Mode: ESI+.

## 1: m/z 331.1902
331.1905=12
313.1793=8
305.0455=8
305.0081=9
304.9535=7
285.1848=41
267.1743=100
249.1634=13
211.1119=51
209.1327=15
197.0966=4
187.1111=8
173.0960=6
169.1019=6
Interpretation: The ion is C20H27O4+. tR 6.1 min.
Peaks:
  169.1019 C13H13+
  173.0960 C12H13O+
  197.0966 C14H13O+
  209.1327 C16H17+
  211.1119 C15H15O+
  249.1634 C19H21+
  267.1743 C19H23O+
  285.1848 C19H25O2+
  313.1793 C20H25O3+
  331.1905 C20H27O4+ precursor

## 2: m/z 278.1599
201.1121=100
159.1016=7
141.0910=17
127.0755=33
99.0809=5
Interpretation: The ion is C12H24NO6+. tR 6.6 min.
Peaks:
  99.0809 C6H11O+
  127.0755 C7H11O2+
  141.0910 C8H13O2+
  159.1016 C8H15O3+
  201.1121 C10H17O4+

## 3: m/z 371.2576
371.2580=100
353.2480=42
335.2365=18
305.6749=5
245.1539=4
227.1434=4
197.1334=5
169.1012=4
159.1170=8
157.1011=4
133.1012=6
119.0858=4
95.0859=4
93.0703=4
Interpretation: Level 3: related to the [M+H-H2O]+ ion of 12-Ketolithocholic acid, CC(CCC(=O)O)C1CCC2C3CCC4CC(O)CCC4(C)C3CC(=O)C12C, with -H2 (-2.0157 Da). (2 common, 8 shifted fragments) Ion formula C24H35O3+. The link is tentative. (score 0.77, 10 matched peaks). tR 9.8 min.
Peaks:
  93.0703 C7H9+
  95.0859 C7H11+
  119.0858 C9H11+
  133.1012 C10H13+
  157.1011 C12H13+
  159.1170 C12H15+
  197.1334 C15H17+
  227.1434 C16H19O+
  245.1539 C16H21O2+
  335.2365 C24H31O+
  353.2480 C24H33O2+
  371.2580 C24H35O3+ precursor

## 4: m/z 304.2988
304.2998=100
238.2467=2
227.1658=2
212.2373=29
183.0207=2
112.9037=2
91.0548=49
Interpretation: The ion is C21H38N+. Likely class: Benzene and substituted derivatives. tR 7.4 min.
Peaks:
  91.0548 C7H7+
  212.2373 C14H30N+
  304.2998 C21H38N+ precursor

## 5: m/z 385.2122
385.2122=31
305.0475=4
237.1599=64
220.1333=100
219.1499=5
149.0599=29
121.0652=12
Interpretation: The ion is C22H29N2O4+. tR 5.9 min.
Peaks:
  121.0652 C8H9O+
  149.0599 C9H9O2+
  219.1499 C13H19N2O+
  220.1333 C13H18NO2+
  237.1599 C13H21N2O2+
  385.2122 C22H29N2O4+ precursor

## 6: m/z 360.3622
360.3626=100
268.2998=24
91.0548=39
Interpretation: The ion is C25H46N+. tR 7.5 min.
Peaks:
  91.0548 C7H7+
  268.2998 C18H38N+
  360.3626 C25H46N+ precursor

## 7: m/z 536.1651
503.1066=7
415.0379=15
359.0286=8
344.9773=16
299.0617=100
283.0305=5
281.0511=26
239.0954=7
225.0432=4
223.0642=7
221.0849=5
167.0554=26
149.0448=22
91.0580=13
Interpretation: Unknown. tR 7.9 min.

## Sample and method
Organism: Mus musculus
MS platform: Q Exactive
Health: healthy
Extract: methanol-water (4:1)
Method: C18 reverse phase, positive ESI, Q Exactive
Treatment: iron-deficient diet
Material: feces
Time: day 68
Dataset: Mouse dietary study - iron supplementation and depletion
Tags: Dietary study, iron, metals
